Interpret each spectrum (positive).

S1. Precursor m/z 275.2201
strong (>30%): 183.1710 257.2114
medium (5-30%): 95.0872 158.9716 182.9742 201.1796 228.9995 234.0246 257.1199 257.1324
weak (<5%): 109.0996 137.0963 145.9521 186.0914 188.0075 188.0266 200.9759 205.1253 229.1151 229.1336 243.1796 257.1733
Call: [M+H]+ of MG 12:0, C15H30O4. Observed at 1225 s.
Fragment ions: 95.0872 C7H11+ | 109.0996 C8H13+ | 257.2114 C15H29O3+

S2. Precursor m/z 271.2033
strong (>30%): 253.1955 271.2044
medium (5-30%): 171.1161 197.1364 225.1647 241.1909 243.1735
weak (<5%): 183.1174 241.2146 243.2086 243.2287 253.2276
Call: The ion is C19H27O+. Observed at 1251 s.
Ranked candidates: Dehydroepiandrosterone, CC12CCC3C(CC=C4CC(O)CCC43C)C1CCC2=O as [M+H-H2O]+: 6% | CC(C)c1ccc2c(c1)CCC1C3(CCCC21C)CO3 as [M+H]+: 4% | none of these: 90%
Fragment ions: 171.1161 C13H15+ | 225.1647 C17H21+ | 243.1735 C17H23O+ | 253.1955 C19H25+ | 271.2044 C19H27O+ (precursor)

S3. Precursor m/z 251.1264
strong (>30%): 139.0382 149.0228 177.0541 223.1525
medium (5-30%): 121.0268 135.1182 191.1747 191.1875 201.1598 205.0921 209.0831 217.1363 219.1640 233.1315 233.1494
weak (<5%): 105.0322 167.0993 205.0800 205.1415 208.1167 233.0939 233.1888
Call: Ion C14H19O4+, likely [M+H]+ of C14H18O4; structure open. Observed at 1235 s.
Fragment ions: 121.0268 C7H5O2+ | 135.1182 C10H15+ | 139.0382 C7H7O3+ | 149.0228 C8H5O3+ | 177.0541 C10H9O3+ | 209.0831 C11H13O4+

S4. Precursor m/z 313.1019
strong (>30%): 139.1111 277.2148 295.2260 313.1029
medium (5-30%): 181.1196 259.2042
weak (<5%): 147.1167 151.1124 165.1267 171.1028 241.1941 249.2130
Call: Unassigned. Observed at 1220 s.

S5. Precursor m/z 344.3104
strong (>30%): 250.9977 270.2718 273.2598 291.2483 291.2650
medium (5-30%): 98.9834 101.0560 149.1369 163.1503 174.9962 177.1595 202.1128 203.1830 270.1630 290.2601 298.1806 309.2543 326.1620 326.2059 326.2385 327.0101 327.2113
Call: Unassigned. Observed at 1152 s.

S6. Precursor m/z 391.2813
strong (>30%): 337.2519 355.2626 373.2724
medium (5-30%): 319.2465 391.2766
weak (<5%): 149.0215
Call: Ion C24H39O4+, likely [M+H]+ of C24H38O4; structure open. Observed at 1128 s.
Ranked candidates: cholic acid, CC(CCC(=O)O)C1CCC2C3C(O)CC4CC(O)CCC4(C)C3CC(O)C12C as [M+H-H2O]+: 10% | 7alpha-hydroxy-3-oxo-5beta-cholan-24-oate, CC(CCC(=O)O)C1CCC2C3C(O)CC4CC(=O)CCC4(C)C3CCC12C as [M+H]+: 5% | 3a,7k-chenodeoxy-cholic-acid, CC(CCC(=O)O)C1CCC2C3C(=O)CC4CC(O)CCC4(C)C3CCC12C as [M+H]+: 4% | none of these: 81%
Fragment ions: 337.2519 C24H33O+ | 355.2626 C24H35O2+ | 373.2724 C24H37O3+

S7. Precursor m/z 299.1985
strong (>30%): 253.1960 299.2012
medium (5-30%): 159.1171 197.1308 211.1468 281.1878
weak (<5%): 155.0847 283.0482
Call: Best ion formula, uncertain: C20H27O2+. Observed at 1191 s.
Fragment ions: 159.1171 C12H15+ | 197.1308 C15H17+ | 211.1468 C16H19+ | 253.1960 C19H25+ | 281.1878 C20H25O+ | 299.2012 C20H27O2+ (precursor)

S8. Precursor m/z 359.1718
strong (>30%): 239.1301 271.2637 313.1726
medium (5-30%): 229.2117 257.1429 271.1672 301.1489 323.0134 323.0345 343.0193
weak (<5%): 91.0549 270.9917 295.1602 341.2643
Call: No annotation. Observed at 1237 s.

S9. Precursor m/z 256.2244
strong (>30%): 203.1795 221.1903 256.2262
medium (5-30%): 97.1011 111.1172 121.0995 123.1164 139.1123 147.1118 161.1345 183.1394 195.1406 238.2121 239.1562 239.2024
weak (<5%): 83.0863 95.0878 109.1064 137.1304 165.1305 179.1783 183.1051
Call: The ion is C15H30NO2+. Observed at 1148 s.
Ranked candidates for C15H26O2 [M+NH4]+: 1-oxacyclohexadec-7-en-2-one, O=C1CCCCC=CCCCCCCCCO1: 9% | 15-methyl-1-oxacyclopentadec-12-en-2-one, CC1CC=CCCCCCCCCCC(=O)O1: 6% | none of these: 85%
Fragment ions: 83.0863 C6H11+ | 97.1011 C7H13+ | 111.1172 C8H15+ | 121.0995 C9H13+ | 123.1164 C9H15+ | 139.1123 C9H15O+ | 161.1345 C12H17+ | 179.1783 C13H23+ | 183.1394 C11H19O2+ | 203.1795 C15H23+ | 221.1903 C15H25O+ | 239.2024 C15H27O2+ | 256.2262 C15H30NO2+ (precursor)

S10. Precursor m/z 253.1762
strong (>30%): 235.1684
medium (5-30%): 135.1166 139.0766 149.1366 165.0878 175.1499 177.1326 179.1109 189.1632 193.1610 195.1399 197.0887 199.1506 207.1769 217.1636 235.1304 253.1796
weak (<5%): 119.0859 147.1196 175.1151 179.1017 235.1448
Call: Ion C15H25O3+, likely [M+H]+ of C15H24O3; structure open. Observed at 1124 s.
Fragment ions: 135.1166 C10H15+ | 139.0766 C8H11O2+ | 175.1499 C13H19+ | 189.1632 C14H21+ | 193.1610 C13H21O+ | 195.1399 C12H19O2+ | 199.1506 C15H19+ | 207.1769 C14H23O+ | 235.1684 C15H23O2+ | 253.1796 C15H25O3+ (precursor)

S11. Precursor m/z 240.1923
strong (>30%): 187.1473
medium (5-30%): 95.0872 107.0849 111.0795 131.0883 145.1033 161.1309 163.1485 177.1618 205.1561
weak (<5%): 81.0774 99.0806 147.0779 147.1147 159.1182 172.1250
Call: The ion is C14H26NO2+. Observed at 1179 s.
Ranked candidates for C14H22O2 [M+NH4]+: Rishitin, C=C(C)C1CCC2=C(C1)C(C)C(O)C(O)C2: 18% | none of these: 82%
Fragment ions: 95.0872 C7H11+ | 99.0806 C6H11O+ | 107.0849 C8H11+ | 111.0795 C7H11O+ | 161.1309 C12H17+ | 163.1485 C12H19+ | 187.1473 C14H19+

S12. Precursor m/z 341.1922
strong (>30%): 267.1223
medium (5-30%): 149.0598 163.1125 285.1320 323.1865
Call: Ion C18H29O6+, likely [M+H]+ of C18H28O6; structure open. Class: Benzene and substituted derivatives. Observed at 1136 s.
Ranked candidates for C18H28O6 [M+H]+: CC(C)(C)c1cc(CCC(=O)OCC(CO)(CO)CO)ccc1O (in silico): 21% | none of these: 79%
Fragment ions: 149.0598 C9H9O2+ | 163.1125 C11H15O+ | 267.1223 C14H19O5+ | 285.1320 C14H21O6+ | 323.1865 C18H27O5+

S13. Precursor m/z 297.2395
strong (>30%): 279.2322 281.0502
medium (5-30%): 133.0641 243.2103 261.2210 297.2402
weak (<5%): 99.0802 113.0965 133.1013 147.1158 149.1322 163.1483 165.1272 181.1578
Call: The ion is C18H33O3+. Observed at 1146 s.
Fragment ions: 99.0802 C6H11O+ | 133.0641 C9H9O+ | 243.2103 C18H27+ | 261.2210 C18H29O+ | 279.2322 C18H31O2+ | 297.2402 C18H33O3+ (precursor)

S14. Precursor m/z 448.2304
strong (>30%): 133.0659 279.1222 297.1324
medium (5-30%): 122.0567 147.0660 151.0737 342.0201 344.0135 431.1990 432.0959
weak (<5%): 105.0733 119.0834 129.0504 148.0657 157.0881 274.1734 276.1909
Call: Ion C24H34NO7+, likely [M+NH4]+ of C24H30O7; structure open. Observed at 1175 s.
Fragment ions: 133.0659 C9H9O+ | 147.0660 C6H11O4+ | 151.0737 C9H11O2+ | 279.1222 C15H19O5+ | 297.1324 C15H21O6+

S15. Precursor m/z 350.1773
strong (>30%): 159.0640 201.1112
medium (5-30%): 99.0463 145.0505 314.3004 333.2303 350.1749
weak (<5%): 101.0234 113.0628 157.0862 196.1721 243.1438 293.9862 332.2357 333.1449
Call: Unassigned. Observed at 1128 s.

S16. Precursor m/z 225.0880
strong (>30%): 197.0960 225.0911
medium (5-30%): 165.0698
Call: The ion is C15H13O2+. Observed at 1201 s.
Ranked candidates for C15H14O3 [M+H-H2O]+: methyl 2-hydroxy-2,2-diphenylacetate, COC(=O)C(O)(c1ccccc1)c1ccccc1: 49% | none of these: 51%
Fragment ions: 165.0698 C13H9+ | 197.0960 C14H13O+ | 225.0911 C15H13O2+ (precursor)

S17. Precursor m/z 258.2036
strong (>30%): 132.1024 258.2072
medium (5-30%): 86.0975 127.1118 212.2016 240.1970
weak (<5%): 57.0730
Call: Ion C14H28NO3+, likely [M+H]+ of C14H27NO3; structure open. Observed at 1125 s.
Ranked candidates for C14H27NO3 [M+H]+: Leu-C8:0, CCCCCCCC(=O)NC(CC(C)C)C(=O)O: 14% | 3-methyl-2-(octanoylamino)pentanoic acid, CCCCCCCC(=O)NC(C(=O)O)C(C)CC (in silico): 6% | none of these: 80%
Fragment ions: 86.0975 C5H12N+ | 127.1118 C8H15O+ | 132.1024 C6H14NO2+ | 212.2016 C13H26NO+ | 240.1970 C14H26NO2+ | 258.2072 C14H28NO3+ (precursor)

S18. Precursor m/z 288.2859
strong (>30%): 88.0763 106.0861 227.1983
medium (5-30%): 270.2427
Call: The ion is C17H38NO2+. Observed at 1155 s.

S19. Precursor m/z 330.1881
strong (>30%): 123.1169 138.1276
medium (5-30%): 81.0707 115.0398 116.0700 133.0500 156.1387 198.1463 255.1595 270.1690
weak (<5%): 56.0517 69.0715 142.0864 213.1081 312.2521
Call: Ion C16H28NO6+, likely [M+H]+ of C16H27NO6; structure open. Observed at 1137 s.
Fragment ions: 81.0707 C6H9+ | 115.0398 C5H7O3+ | 116.0700 C5H10NO2+ | 123.1169 C9H15+ | 133.0500 C5H9O4+ | 138.1276 C9H16N+ | 156.1387 C9H18NO+ | 255.1595 C14H23O4+ | 270.1690 C14H24NO4+

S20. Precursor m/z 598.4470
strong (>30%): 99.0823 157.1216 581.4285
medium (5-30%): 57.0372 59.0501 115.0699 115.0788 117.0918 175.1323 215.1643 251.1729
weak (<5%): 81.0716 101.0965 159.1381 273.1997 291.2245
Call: Ion C30H64NO10+, likely [M+NH4]+ of C30H60O10; structure open. Observed at 1247 s.
Ranked candidates for C30H60O10 [M+NH4]+: C=CCOCC(C)OCC(C)OCC(C)OCC(C)OCC(C)OCC(C)OCC(C)OCC(C)OCC(C)O (in silico): 8% | C=CCOC(C)COC(C)COC(C)COC(C)COC(C)COC(C)COC(C)COC(C)COC(C)CO (in silico): 8% | none of these: 84%
Fragment ions: 59.0501 C3H7O+ | 99.0823 C6H11O+ | 101.0965 C6H13O+ | 117.0918 C6H13O2+ | 157.1216 C9H17O2+ | 159.1381 C9H19O2+ | 175.1323 C9H19O3+ | 215.1643 C12H23O3+ | 581.4285 C30H61O10+

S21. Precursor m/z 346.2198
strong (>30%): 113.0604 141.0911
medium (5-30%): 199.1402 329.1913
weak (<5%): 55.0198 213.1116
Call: Ion C17H32NO6+, likely [M+NH4]+ of C17H28O6; structure open. Observed at 1257 s.
Fragment ions: 113.0604 C6H9O2+ | 141.0911 C8H13O2+

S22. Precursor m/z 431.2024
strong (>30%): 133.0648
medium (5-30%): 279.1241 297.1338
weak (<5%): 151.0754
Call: Ion C24H31O7+, likely [M+H]+ of C24H30O7; structure open. Class: Benzene and substituted derivatives. Observed at 1136 s.
Fragment ions: 133.0648 C9H9O+ | 279.1241 C15H19O5+ | 297.1338 C15H21O6+

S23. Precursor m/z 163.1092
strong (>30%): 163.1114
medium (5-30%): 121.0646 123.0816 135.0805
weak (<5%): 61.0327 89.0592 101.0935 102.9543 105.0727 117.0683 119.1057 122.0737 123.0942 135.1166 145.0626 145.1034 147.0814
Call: The ion is C11H15O+. Observed at 1240 s.
Fragment ions: 117.0683 C9H9+ | 121.0646 C8H9O+ | 123.0816 C8H11O+ | 135.0805 C9H11O+ | 135.1166 C10H15+ | 147.0814 C10H11O+ | 163.1114 C11H15O+ (precursor)

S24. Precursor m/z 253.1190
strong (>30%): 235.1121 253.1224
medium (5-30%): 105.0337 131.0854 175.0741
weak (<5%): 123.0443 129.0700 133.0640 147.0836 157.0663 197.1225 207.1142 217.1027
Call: Ion C17H17O2+, likely [M+H]+ of C17H16O2; structure open. Observed at 1226 s.
Ranked candidates for C17H16O2 [M+H]+: 2-methyl-1,4-diphenylbutane-1,4-dione, CC(CC(=O)c1ccccc1)C(=O)c1ccccc1: 7% | 1,5-diphenylpentane-1,5-dione, O=C(CCCC(=O)c1ccccc1)c1ccccc1: 4% | none of these: 89%
Fragment ions: 105.0337 C7H5O+ | 123.0443 C7H7O2+ | 129.0700 C10H9+ | 131.0854 C10H11+ | 133.0640 C9H9O+ | 157.0663 C11H9O+ | 175.0741 C11H11O2+ | 217.1027 C17H13+ | 235.1121 C17H15O+ | 253.1224 C17H17O2+ (precursor)

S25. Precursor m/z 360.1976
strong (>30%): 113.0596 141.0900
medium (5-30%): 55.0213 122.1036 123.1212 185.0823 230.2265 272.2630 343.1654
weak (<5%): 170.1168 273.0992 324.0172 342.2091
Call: Ion C17H30NO7+, likely [M+NH4]+ of C17H26O7; structure open. Observed at 1219 s.
Fragment ions: 113.0596 C6H9O2+ | 141.0900 C8H13O2+ | 185.0823 C9H13O4+ | 273.0992 C12H17O7+

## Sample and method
Species: Aspergillus sydowii
MS platform: TripleTOF 5600
Study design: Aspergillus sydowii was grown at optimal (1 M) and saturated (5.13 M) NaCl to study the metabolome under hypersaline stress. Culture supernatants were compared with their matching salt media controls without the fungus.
Treatment: 1 M NaCl (optimal)
Method: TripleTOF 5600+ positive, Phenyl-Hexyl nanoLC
Time: 4 days
Strain: EXF-12860
Material: culture supernatant
Study: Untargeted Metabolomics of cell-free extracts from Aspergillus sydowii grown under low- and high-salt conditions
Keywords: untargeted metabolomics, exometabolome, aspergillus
